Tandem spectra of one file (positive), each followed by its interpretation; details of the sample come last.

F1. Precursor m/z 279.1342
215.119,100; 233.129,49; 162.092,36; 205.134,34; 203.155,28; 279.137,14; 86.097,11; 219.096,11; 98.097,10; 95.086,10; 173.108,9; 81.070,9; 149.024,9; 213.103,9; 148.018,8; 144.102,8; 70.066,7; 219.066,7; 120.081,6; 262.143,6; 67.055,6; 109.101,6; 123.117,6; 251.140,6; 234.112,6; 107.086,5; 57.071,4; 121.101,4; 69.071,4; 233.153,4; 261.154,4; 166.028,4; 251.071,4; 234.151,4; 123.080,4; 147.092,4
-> Likely formula C14H18N2O4 ([M+H]+, ion C14H19N2O4+). Retention time: 623 s.
Peak assignments: 57.071: C4H9+; 67.055: C5H7+; 69.071: C5H9+; 70.066: C4H8N+; 81.070: C6H9+ loss of C8H10N2O4; 86.097: C5H12N+ loss of C9H7NO4; 95.086: C7H11+ loss of C7H8N2O4; 98.097: C6H12N+ loss of C8H7NO4; 107.086: C8H11+ loss of C6H8N2O4; 109.101: C8H13+ loss of C6H6N2O4; 120.081: C8H10N+ loss of C6H9NO4; 121.101: C9H13+ loss of C5H6N2O4; 123.080: C8H11O+ loss of C6H8N2O3; 123.117: C9H15+ loss of C5H4N2O4; 144.102: C7H14NO2+ loss of C7H5NO2; 147.092: C9H11N2+ loss of C5H8O4; 149.024: C8H5O3+ loss of C6H14N2O; 162.092: C10H12NO+ loss of C4H7NO3; 173.108: C11H13N2+ loss of C3H6O4; 205.134: C12H17N2O+ loss of C2H2O3; 213.103: C13H13N2O+ loss of CH6O3; 215.119: C13H15N2O+ loss of CH2O2 + H2O; 219.066: C12H11O4+ loss of C2H8N2; 233.129: C13H17N2O2+ loss of CH2O2; 251.140: C13H19N2O3+ loss of CO; 279.137: C14H19N2O4+ (precursor)

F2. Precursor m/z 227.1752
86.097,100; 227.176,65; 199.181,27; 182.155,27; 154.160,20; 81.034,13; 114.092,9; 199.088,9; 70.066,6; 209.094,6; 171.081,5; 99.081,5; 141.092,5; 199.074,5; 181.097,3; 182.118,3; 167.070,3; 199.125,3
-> Likely formula C12H22N2O2 ([M+H]+, ion C12H23N2O2+). Retention time: 613 s.
Peak assignments: 70.066: C4H8N+ loss of C8H15NO2; 81.034: C5H5O+ loss of C7H18N2O; 86.097: C5H12N+ loss of C7H11NO2; 99.081: C6H11O+ loss of C6H12N2O; 114.092: C6H12NO+ loss of C6H11NO; 141.092: C8H13O2+ loss of C4H10N2; 154.160: C10H20N+ loss of C2H3NO2; 182.155: C11H20NO+ loss of CH3NO; 199.181: C11H23N2O+ loss of CO; 227.176: C12H23N2O2+ (precursor)
Candidates, with the chance of each: Cyclo(L-leucyl-leucyl), CC(C)CC1NC(=O)C(CC(C)C)NC1=O as [M+H]+: 0.34; Leucylleucine, CC(C)CC(N)C(=O)NC(CC(C)C)C(=O)O as [M+H-H2O]+: 0.05; Cyclo-(Leu-Ile), CCC(C)C1N=C(O)C(CC(C)C)N=C1O as [M+H]+: 0.05; not listed: 0.56

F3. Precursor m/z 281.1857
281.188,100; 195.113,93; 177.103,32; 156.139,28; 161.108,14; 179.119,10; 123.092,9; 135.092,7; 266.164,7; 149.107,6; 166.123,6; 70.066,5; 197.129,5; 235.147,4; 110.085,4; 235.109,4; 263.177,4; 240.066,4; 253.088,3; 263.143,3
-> The ion is C15H25N2O3+. Retention time: 624 s.
Peak assignments: 70.066: C4H8N+; 123.092: C7H11N2+ loss of C8H14O3; 135.092: C8H11N2+ loss of C7H14O3; 149.107: C9H13N2+ loss of C6H12O3; 156.139: C9H18NO+ loss of C6H7NO2; 161.108: C10H13N2+ loss of C5H12O3; 166.123: C10H16NO+ loss of C5H9NO2; 177.103: C10H13N2O+ loss of C5H12O2; 179.119: C10H15N2O+ loss of C5H10O2; 195.113: C10H15N2O2+ loss of C5H10O; 197.129: C10H17N2O2+ loss of C5H8O; 281.188: C15H25N2O3+ (precursor)

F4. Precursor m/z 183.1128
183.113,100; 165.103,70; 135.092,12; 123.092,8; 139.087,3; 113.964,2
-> The ion is C9H15N2O2+. Retention time: 623 s.
Peak assignments: 123.092: C7H11N2+ loss of C2H4O2; 135.092: C8H11N2+ loss of CH4O2; 139.087: C7H11N2O+ loss of C2H4O; 165.103: C9H13N2O+ loss of H2O; 183.113: C9H15N2O2+ (precursor)

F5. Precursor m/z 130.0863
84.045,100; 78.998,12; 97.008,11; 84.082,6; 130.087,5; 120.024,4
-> The ion is C6H12NO2+. Retention time: 620 s.
Peak assignments: 84.045: C4H6NO+ loss of C2H6O; 84.082: C5H10N+ loss of CH2O2; 130.087: C6H12NO2+ (precursor)

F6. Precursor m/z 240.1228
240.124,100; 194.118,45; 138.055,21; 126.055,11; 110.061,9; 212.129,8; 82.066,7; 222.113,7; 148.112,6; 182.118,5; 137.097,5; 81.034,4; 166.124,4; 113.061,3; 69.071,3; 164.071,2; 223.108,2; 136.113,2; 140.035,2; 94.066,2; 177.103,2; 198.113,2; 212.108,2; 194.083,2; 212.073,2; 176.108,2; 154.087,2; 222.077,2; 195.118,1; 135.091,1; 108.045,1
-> Likely formula C12H17NO4 ([M+H]+, ion C12H18NO4+). Retention time: 612 s.
Peak assignments: 69.071: C5H9+ loss of C7H9NO4; 81.034: C5H5O+ loss of C7H13NO3; 82.066: C5H8N+ loss of C7H10O4; 94.066: C6H8N+ loss of C6H10O4; 110.061: C6H8NO+ loss of C6H10O3; 113.061: C6H9O2+ loss of C6H9NO2; 126.055: C6H8NO2+ loss of C6H10O2; 136.113: C9H14N+ loss of C3H4O4; 137.097: C9H13O+ loss of C3H5NO3; 138.055: C7H8NO2+ loss of C5H10O2; 140.035: C6H6NO3+ loss of C6H12O; 148.112: C10H14N+ loss of C2H4O4; 164.071: C9H10NO2+ loss of C3H8O2; 166.124: C10H16NO+ loss of C2H2O3; 182.118: C10H16NO2+ loss of C2H2O2; 194.118: C11H16NO2+ loss of CH2O2; 198.113: C10H16NO3+ loss of C2H2O; 212.129: C11H18NO3+ loss of CO; 222.113: C12H16NO3+ loss of H2O; 240.124: C12H18NO4+ (precursor)

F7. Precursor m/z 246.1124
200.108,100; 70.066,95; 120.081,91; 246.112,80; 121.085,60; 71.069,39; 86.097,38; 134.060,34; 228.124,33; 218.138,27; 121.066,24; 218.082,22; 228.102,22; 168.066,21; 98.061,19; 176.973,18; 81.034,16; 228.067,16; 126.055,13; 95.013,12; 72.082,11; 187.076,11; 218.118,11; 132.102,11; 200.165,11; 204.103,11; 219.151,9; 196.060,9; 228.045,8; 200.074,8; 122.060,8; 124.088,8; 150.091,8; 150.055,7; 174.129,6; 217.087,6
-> The ion is C14H16NO3+. Retention time: 627 s.
Peak assignments: 70.066: C4H8N+ loss of C10H8O3; 72.082: C4H10N+ loss of C10H6O3; 81.034: C5H5O+ loss of C9H11NO2; 95.013: C5H3O2+ loss of C9H13NO; 98.061: C5H8NO+ loss of C9H8O2; 120.081: C8H10N+ loss of C6H6O3; 121.066: C8H9O+ loss of C6H7NO2; 122.060: C7H8NO+ loss of C7H8O2; 126.055: C6H8NO2+ loss of C8H8O; 134.060: C8H8NO+ loss of C6H8O2; 150.055: C8H8NO2+ loss of C6H8O; 150.091: C9H12NO+ loss of C5H4O2; 168.066: C8H10NO3+ loss of C6H6; 174.129: C12H16N+ loss of C2O3; 187.076: C12H11O2+ loss of C2H5NO; 200.108: C13H14NO+ loss of CH2O2; 204.103: C12H14NO2+ loss of C2H2O; 217.087: C13H13O3+ loss of CH3N; 218.082: C12H12NO3+ loss of C2H4; 218.118: C13H16NO2+ loss of CO; 228.102: C14H14NO2+ loss of H2O; 246.112: C14H16NO3+ (precursor)

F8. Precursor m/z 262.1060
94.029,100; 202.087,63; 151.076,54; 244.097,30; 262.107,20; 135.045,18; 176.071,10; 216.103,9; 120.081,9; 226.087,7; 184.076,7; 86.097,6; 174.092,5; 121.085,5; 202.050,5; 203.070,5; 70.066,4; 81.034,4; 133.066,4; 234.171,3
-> The ion is C14H16NO4+. Possibly formed in the source. Retention time: 619 s.
Peak assignments: 70.066: C4H8N+ loss of C10H8O4; 94.029: C5H4NO+ loss of C9H12O3; 120.081: C8H10N+ loss of C6H6O4; 135.045: C8H7O2+ loss of C6H9NO2; 151.076: C9H11O2+ loss of C5H5NO2; 174.092: C11H12NO+ loss of C3H4O3; 176.071: C10H10NO2+ loss of C4H6O2; 184.076: C12H10NO+ loss of C2H6O3; 202.050: C11H8NO3+ loss of C3H8O; 202.087: C12H12NO2+ loss of C2H4O2; 216.103: C13H14NO2+ loss of CH2O2; 226.087: C14H12NO2+ loss of 2 H2O; 244.097: C14H14NO3+ loss of H2O; 262.107: C14H16NO4+ (precursor)

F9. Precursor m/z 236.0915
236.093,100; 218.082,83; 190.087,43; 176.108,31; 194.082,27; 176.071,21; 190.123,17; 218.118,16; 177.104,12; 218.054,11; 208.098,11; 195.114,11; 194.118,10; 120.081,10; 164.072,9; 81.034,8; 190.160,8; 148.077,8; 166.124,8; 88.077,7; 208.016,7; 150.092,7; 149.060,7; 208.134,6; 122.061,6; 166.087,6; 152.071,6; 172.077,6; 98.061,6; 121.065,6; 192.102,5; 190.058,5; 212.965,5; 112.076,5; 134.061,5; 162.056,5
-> Likely formula C12H13NO4 ([M+H]+, ion C12H14NO4+). Retention time: 614 s.
Peak assignments: 81.034: C5H5O+ loss of C7H9NO3; 88.077: C4H10NO+ loss of C8H4O3; 98.061: C5H8NO+ loss of C7H6O3; 112.076: C6H10NO+ loss of C6H4O3; 120.081: C8H10N+ loss of C4H4O4; 121.065: C8H9O+ loss of C4H5NO3; 122.061: C7H8NO+ loss of C5H6O3; 134.061: C8H8NO+ loss of C4H6O3; 148.077: C9H10NO+ loss of C3H4O3; 149.060: C9H9O2+ loss of C3H5NO2; 150.092: C9H12NO+ loss of C3H2O3; 152.071: C8H10NO2+ loss of C4H4O2; 162.056: C9H8NO2+ loss of C3H6O2; 164.072: C9H10NO2+ loss of C3H4O2; 166.087: C9H12NO2+ loss of C3H2O2; 172.077: C11H10NO+ loss of CH2O2 + H2O; 176.071: C10H10NO2+ loss of C2H4O2; 190.087: C11H12NO2+ loss of CH2O2; 192.102: C11H14NO2+ loss of CO2; 194.082: C10H12NO3+ loss of C2H2O; 208.098: C11H14NO3+ loss of CO; 218.082: C12H12NO3+ loss of H2O; 236.093: C12H14NO4+ (precursor)

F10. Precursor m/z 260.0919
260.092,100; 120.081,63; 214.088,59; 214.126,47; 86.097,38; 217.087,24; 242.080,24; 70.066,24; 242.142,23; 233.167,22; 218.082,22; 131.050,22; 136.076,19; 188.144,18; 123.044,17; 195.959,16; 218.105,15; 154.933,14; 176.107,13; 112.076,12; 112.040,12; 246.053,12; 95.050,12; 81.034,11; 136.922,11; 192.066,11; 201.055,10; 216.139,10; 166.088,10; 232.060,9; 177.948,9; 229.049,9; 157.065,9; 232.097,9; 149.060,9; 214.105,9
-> Likely formula C14H13NO4 ([M+H]+, ion C14H14NO4+). Retention time: 626 s.
Peak assignments: 70.066: C4H8N+ loss of C10H6O4; 81.034: C5H5O+ loss of C9H9NO3; 95.050: C6H7O+ loss of C8H7NO3; 112.040: C5H6NO2+ loss of C9H8O2; 112.076: C6H10NO+ loss of C8H4O3; 120.081: C8H10N+ loss of C6H4O4; 123.044: C7H7O2+ loss of C7H7NO2; 131.050: C9H7O+ loss of C5H7NO3; 136.076: C8H10NO+ loss of C6H4O3; 149.060: C9H9O2+ loss of C5H5NO2; 157.065: C11H9O+ loss of C3H5NO3; 192.066: C10H10NO3+ loss of C4H4O; 201.055: C12H9O3+ loss of C2H5NO; 214.088: C13H12NO2+ loss of CH2O2; 217.087: C13H13O3+ loss of HNCO; 218.082: C12H12NO3+ loss of C2H2O; 232.097: C13H14NO3+ loss of CO; 260.092: C14H14NO4+ (precursor)
Candidates for C14H13NO4 [M+H]+, with the chance of each: 2-(furan-2-carbonylamino)-3-phenylpropanoic acid, O=C(NC(Cc1ccccc1)C(=O)O)c1ccco1: 0.22; not listed: 0.78

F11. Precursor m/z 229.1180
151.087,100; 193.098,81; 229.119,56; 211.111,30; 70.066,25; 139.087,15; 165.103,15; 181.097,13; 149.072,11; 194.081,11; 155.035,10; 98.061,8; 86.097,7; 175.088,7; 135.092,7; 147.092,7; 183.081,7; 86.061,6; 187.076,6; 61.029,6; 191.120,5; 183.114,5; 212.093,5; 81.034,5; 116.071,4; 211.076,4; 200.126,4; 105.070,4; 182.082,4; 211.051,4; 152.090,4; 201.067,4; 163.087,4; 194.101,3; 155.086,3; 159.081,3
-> Likely formula C10H16N2O4 ([M+H]+, ion C10H17N2O4+). Retention time: 618 s.
Peak assignments: 61.029: C2H5O2+ loss of C8H12N2O2; 70.066: C4H8N+ loss of C6H9NO4; 81.034: C5H5O+ loss of C5H12N2O3; 86.061: C4H8NO+ loss of C6H9NO3; 86.097: C5H12N+ loss of C5H5NO4; 98.061: C5H8NO+ loss of C5H9NO3; 116.071: C5H10NO2+ loss of C5H7NO2; 135.092: C8H11N2+ loss of C2H6O4; 139.087: C7H11N2O+ loss of C3H6O3; 147.092: C9H11N2+ loss of CH6O4; 149.072: C8H9N2O+ loss of C2H8O3; 151.087: C8H11N2O+ loss of C2H6O3; 155.035: C7H7O4+ loss of C3H10N2; 165.103: C9H13N2O+ loss of CH2O2 + H2O; 175.088: C10H11N2O+ loss of 3 H2O; 181.097: C9H13N2O2+ loss of CH4O2; 183.114: C9H15N2O2+ loss of CH2O2; 193.098: C10H13N2O2+ loss of 2 H2O; 194.081: C10H12NO3+ loss of H2O + NH3; 212.093: C10H14NO4+ loss of NH3; 229.119: C10H17N2O4+ (precursor)

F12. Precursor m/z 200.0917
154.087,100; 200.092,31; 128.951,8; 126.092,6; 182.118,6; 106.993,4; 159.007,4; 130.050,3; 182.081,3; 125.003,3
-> The ion is C9H14NO4+. Likely class: Carboxylic acids and derivatives. Retention time: 621 s.
Peak assignments: 126.092: C7H12NO+ loss of C2H2O3; 154.087: C8H12NO2+ loss of CH2O2; 200.092: C9H14NO4+ (precursor)

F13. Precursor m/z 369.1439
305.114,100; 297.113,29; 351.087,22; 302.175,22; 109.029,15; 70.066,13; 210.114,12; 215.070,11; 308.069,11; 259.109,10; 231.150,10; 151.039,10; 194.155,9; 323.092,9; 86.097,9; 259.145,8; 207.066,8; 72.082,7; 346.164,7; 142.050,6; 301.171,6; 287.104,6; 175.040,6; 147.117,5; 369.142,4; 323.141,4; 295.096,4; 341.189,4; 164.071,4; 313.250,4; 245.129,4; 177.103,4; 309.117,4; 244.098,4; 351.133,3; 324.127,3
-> C20H21N2O5+ fits the precursor and fragments; [M+H]+ of C20H20N2O5. Structure not assigned. Retention time: 625 s.
Peak assignments: 70.066: C4H8N+; 72.082: C4H10N+; 86.097: C5H12N+; 109.029: C6H5O2+; 142.050: C6H8NO3+; 147.117: C11H15+; 151.039: C8H7O3+; 164.071: C9H10NO2+; 175.040: C10H7O3+ loss of C10H14N2O2; 207.066: C11H11O4+ loss of C9H10N2O; 210.114: C11H16NO3+ loss of C9H5NO2; 259.109: C14H15N2O3+ loss of C6H6O2; 287.104: C15H15N2O4+ loss of C5H6O; 297.113: C18H17O4+ loss of C2H4N2O; 305.114: C15H17N2O5+ loss of C5H4; 308.069: C18H12O5+•; 323.092: C19H15O5+ loss of CH6N2; 323.141: C19H19N2O3+ loss of CH2O2; 369.142: C20H21N2O5+ (precursor)

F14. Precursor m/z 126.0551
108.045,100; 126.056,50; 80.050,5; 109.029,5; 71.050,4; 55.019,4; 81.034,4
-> The ion is C6H8NO2+. Retention time: 621 s.
Peak assignments: 71.050: C4H7O+ loss of C2HNO; 80.050: C5H6N+ loss of CH2O2; 108.045: C6H6NO+ loss of H2O; 109.029: C6H5O2+ loss of NH3; 126.056: C6H8NO2+ (precursor)

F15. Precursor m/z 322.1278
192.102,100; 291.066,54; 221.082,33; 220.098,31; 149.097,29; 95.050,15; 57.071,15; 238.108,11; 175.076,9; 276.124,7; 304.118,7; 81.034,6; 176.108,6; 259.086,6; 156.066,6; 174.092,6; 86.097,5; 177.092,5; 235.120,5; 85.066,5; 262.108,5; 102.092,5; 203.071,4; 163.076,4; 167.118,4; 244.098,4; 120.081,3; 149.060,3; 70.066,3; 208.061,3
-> Likely formula C16H19NO6 ([M+H]+, ion C16H20NO6+). Retention time: 621 s.
Peak assignments: 57.071: C4H9+; 81.034: C5H5O+; 85.066: C5H9O+; 86.097: C5H12N+; 95.050: C6H7O+; 102.092: C5H12NO+; 149.097: C10H13O+ loss of C6H7NO5; 156.066: C7H10NO3+ loss of C9H10O3; 174.092: C11H12NO+ loss of C5H8O5; 175.076: C11H11O2+ loss of C5H9NO4; 176.108: C11H14NO+ loss of C5H6O5; 177.092: C11H13O2+ loss of C5H7NO4; 192.102: C11H14NO2+ loss of C5H6O4; 203.071: C12H11O3+ loss of C4H9NO3; 220.098: C12H14NO3+ loss of C4H6O3; 221.082: C12H13O4+ loss of C4H7NO2; 238.108: C12H16NO4+ loss of C4H4O2; 262.108: C14H16NO4+ loss of C2H4O2; 276.124: C15H18NO4+ loss of CH2O2

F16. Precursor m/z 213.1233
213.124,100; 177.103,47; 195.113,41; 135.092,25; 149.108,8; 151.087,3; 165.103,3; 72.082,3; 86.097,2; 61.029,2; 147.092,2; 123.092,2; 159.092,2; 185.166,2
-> Likely formula C10H16N2O3 ([M+H]+, ion C10H17N2O3+). Likely class: Diazines. Retention time: 621 s.
Peak assignments: 61.029: C2H5O2+ loss of C8H12N2O; 72.082: C4H10N+ loss of C6H7NO3; 86.097: C5H12N+ loss of C5H5NO3; 135.092: C8H11N2+ loss of C2H6O3; 149.108: C9H13N2+ loss of CH2O2 + H2O; 151.087: C8H11N2O+ loss of C2H6O2; 165.103: C9H13N2O+ loss of CH4O2; 177.103: C10H13N2O+ loss of 2 H2O; 195.113: C10H15N2O2+ loss of H2O; 213.124: C10H17N2O3+ (precursor)
Candidates for C10H16N2O3 [M+H]+, with the chance of each: Cc1cnc(C)c(CC(O)C(O)CO)n1 (in silico): 0.08; 4-(5,6-dimethylpyrazin-2-yl)butane-1,2,3-triol, Cc1ncc(CC(O)C(O)CO)nc1C: 0.07; Cc1cnc(CC(O)C(O)CO)c(C)n1 (in silico): 0.04; not listed: 0.81

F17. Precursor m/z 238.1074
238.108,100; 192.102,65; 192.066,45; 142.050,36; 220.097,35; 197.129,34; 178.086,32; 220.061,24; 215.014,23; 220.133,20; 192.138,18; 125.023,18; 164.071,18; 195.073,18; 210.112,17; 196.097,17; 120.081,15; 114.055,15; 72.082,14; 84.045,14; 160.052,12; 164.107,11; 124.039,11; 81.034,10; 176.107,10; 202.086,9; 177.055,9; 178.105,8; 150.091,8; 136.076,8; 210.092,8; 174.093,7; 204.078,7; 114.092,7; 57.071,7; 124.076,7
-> The ion is C12H16NO4+. Retention time: 614 s.
Peak assignments: 57.071: C4H9+ loss of C8H7NO4; 72.082: C4H10N+ loss of C8H6O4; 81.034: C5H5O+ loss of C7H11NO3; 84.045: C4H6NO+ loss of C8H10O3; 114.055: C5H8NO2+ loss of C7H8O2; 114.092: C6H12NO+ loss of C6H4O3; 120.081: C8H10N+ loss of C4H6O4; 124.039: C6H6NO2+ loss of C6H10O2; 124.076: C7H10NO+ loss of C5H6O3; 125.023: C6H5O3+ loss of C6H11NO; 136.076: C8H10NO+ loss of C4H6O3; 142.050: C6H8NO3+ loss of C6H8O; 150.091: C9H12NO+ loss of C3H4O3; 160.052: C10H8O2+•; 164.071: C9H10NO2+ loss of C3H6O2; 164.107: C10H14NO+ loss of C2H2O3; 174.093: C11H12NO+ loss of CH2O2 + H2O; 176.107: C11H14NO+ loss of CH2O3; 177.055: C10H9O3+ loss of C2H7NO; 178.086: C10H12NO2+ loss of C2H4O2; 192.066: C10H10NO3+ loss of C2H6O; 192.102: C11H14NO2+ loss of CH2O2; 220.097: C12H14NO3+ loss of H2O; 238.108: C12H16NO4+ (precursor)

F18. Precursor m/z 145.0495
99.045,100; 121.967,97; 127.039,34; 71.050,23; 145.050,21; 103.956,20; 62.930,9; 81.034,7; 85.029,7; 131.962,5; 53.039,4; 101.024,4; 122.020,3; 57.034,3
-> The ion is C6H9O4+. Retention time: 624 s.
Peak assignments: 53.039: C4H5+ loss of C2H4O4; 71.050: C4H7O+ loss of C2H2O3; 81.034: C5H5O+ loss of CH2O2 + H2O; 85.029: C4H5O2+ loss of C2H4O2; 99.045: C5H7O2+ loss of CH2O2; 127.039: C6H7O3+ loss of H2O; 145.050: C6H9O4+ (precursor)

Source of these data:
Source given for the study: cereal vinegar sediment (food)
Acquired on: Q Exactive HF-X
Study design: Untargeted LC-MS/MS profiling of the metabolite composition of cereal vinegar sediment, a precipitate from traditional grain vinegar. Runs are replicate extracts of the same sediment in positive mode; the hepatoprotective mouse study is not part of these runs.
Preparation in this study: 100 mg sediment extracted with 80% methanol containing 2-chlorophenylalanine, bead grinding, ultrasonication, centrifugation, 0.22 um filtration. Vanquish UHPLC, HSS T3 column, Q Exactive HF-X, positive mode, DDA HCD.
Method: positive mode, HSS T3, Q Exactive HF-X
Material: cereal vinegar sediment
Extract: 80% methanol
Dataset: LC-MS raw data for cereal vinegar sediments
